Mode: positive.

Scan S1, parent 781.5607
355.2623 100 = C24H35O2+ | 373.2725 92 = C24H37O3+ | 309.2564 78 = C23H33+
391.2819 43 | 356.2640 30 | 337.2523 22 = C24H33O+
374.2752 21 | 310.2612 14 | 392.2864 12
338.2567 8 | 375.2784 6 | 215.1799 6 = C16H23+
319.2395 5 | 149.1308 5 | 413.2609 5
145.1003 4 = C11H13+
Composition C48H77O8+; not identified further. Likely class: Steroids and steroid derivatives. Confidence 1.00. It comes off at 344 s.

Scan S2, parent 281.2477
95.0858 100 = C7H11+ | 119.0860 60 = C9H11+ | 121.1021 53 = C9H13+
81.0708 44 = C6H9+ | 109.1001 44 = C8H13+ | 105.0702 42 = C8H9+
107.0845 40 = C8H11+ | 133.1012 40 = C10H13+ | 91.0548 39 = C7H7+
93.0707 36 = C7H9+ | 135.1172 29 = C10H15+ | 147.1165 29 = C11H15+
149.1338 28 | 161.1338 26 | 79.0589 22
192.0913 22 | 123.1151 21 | 139.1127 20
97.1003 19 = C7H13+ | 240.1373 18 | 131.0857 17 = C10H11+
204.1074 17
Composition C18H33O2+; not identified further. Confidence 1.00. It comes off at 403 s.

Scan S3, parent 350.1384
107.0493 100 = C7H7O+ | 244.0959 44 = C14H14NO3+ | 138.0540 16 = C7H8NO2+
150.0537 14 | 120.0447 14 = C7H6NO+ | 226.0860 14 = C14H12NO2+
108.0513 9 | 245.0959 7 = C18H13O+ | 226.1701 5
228.0405 5 | 221.1203 4 | 145.1037 4
318.2725 4 | 291.1152 4
Composition C21H20NO4+; not identified further. Likely class: Benzene and substituted derivatives. Confidence 0.98. It comes off at 299 s.

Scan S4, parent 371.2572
147.1165 100 = C11H15+ | 145.1019 83 = C11H13+ | 105.0333 54 = C7H5O+
199.1485 49 = C15H19+ | 325.2549 46 | 197.1349 45
201.1618 35 | 173.1302 31 | 307.2408 31 = C23H31+ (CH2O2 + H2O lost)
121.1028 29 | 109.0989 26 | 93.0717 26
133.1018 25 = C10H13+ | 211.1485 25 = C16H19+ | 213.1632 25 = C16H21+
159.1165 22 = C12H15+ | 353.2475 21 = C24H33O2+ (H2O lost) | 183.1165 21 = C14H15+
353.1965 20 | 119.0882 20 | 175.1464 20
105.0700 20 = C8H9+
Composition C24H35O3+; not identified further. Confidence 1.00. It comes off at 347 s.

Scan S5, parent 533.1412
289.0681 100 = C13H14NaO6+ | 533.1410 79 = C27H26NaO10+ (precursor) | 105.0338 51 = C7H5O+
290.0699 22 | 266.0536 14 = C14H11NaO4+• | 411.1042 13 = C20H20NaO8+
531.3594 13 | 123.0458 10 | 267.0610 9
145.0252 9 = C7H6NaO2+ | 127.0367 8 = C4H8NaO3+ | 167.0311 6 = C6H8NaO4+
447.2302 5 | 483.2632 5 | 362.2280 5
241.1908 5
Composition C27H26NaO10+; not identified further. Confidence 0.90. It comes off at 288 s.

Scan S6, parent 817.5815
355.2615 100 = C24H35O2+ | 373.2726 55 = C24H37O3+ | 356.2659 25
374.2752 14 | 337.2506 13 | 159.1169 7 = C12H15+
319.2411 5 = C24H31+ | 273.1809 5 | 161.1311 4
Composition C48H81O10+; not identified further. Likely class: Steroids and steroid derivatives. Confidence 1.00. It comes off at 293 s.
Possible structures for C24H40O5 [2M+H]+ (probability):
- cholic acid, CC(CCC(=O)O)C1CCC2C3C(O)CC4CC(O)CCC4(C)C3CC(O)C12C (0.30)
- something else (0.70)

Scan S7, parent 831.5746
427.2813 100 = C25H40NaO4+ | 428.2863 31 | 429.2871 10
425.2654 9 = C25H38NaO4+ | 426.2689 8 | 559.2916 7
131.0701 6 = C6H11O3+ | 160.0656 6 | 83.0514 5
829.5231 5 | 297.1399 5 | 136.0787 5
105.0351 5 | 523.1216 5 | 333.1971 5
587.2246 5 | 214.1279 5 | 632.3808 5
519.3205 5 | 459.2951 5 = C24H43O8+ | 252.0659 4
628.3578 4
Composition C50H80NaO8+; not identified further. Confidence 0.92. It comes off at 388 s.

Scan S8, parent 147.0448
91.0546 100 = C7H7+ (C2O2 lost) | 119.0499 46 = C8H7O+ (CO lost) | 92.0584 30
120.0498 16 | 107.0500 14 | 118.0390 7
129.0451 6 | 131.0452 6 | 130.0708 6
92.0826 5 | 104.0088 5 | 119.0763 5
75.0232 4 | 97.9663 4 | 101.0359 4
Composition C9H7O2+; not identified further. May be an in-source fragment. Confidence 0.96. It comes off at 247 s.

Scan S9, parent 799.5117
411.2496 100 = C24H36NaO4+ | 413.2626 37 | 412.2535 31
445.2245 16 | 414.2680 11 | 427.2125 7 = C25H31O6+
365.2292 6 = C19H34NaO5+ | 428.2198 6 | 438.1966 5
446.2287 5 | 737.4473 5 | 437.1905 5
275.1972 4 = C16H28NaO2+ | 371.2605 4
Composition C48H72NaO8+; not identified further. Likely class: Steroids and steroid derivatives. Confidence 1.00. It comes off at 349 s.

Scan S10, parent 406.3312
360.3246 100 = C24H42NO+ (CH2O2 lost) | 406.3307 33 = C25H44NO3+ (precursor) | 361.3256 16
339.2172 14 | 226.0259 12 | 386.1620 10
341.2551 10 | 359.2549 10 | 357.2365 9
135.0011 9 | 113.0051 9 | 139.1133 8
127.0490 8 | 322.2079 8 | 358.2380 8
177.1683 8 | 97.1128 8 | 169.0268 8
326.0641 8 | 363.1540 8 | 164.9270 7
267.1590 7
Composition C25H44NO3+; not identified further. Confidence 0.95. It comes off at 511 s.

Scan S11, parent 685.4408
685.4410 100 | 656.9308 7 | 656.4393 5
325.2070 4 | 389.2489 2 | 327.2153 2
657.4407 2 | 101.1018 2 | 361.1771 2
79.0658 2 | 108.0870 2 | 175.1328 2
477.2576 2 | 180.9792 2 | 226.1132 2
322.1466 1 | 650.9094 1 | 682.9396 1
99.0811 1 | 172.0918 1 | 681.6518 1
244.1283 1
No annotation. It comes off at 487 s.

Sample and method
Sample origin: Mus musculus
MS platform: maXis
Treatment: 2FL in drinking water
Time: day of treatment: d7
Material: feces
Method: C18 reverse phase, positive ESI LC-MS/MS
Treatment stage: Treatment
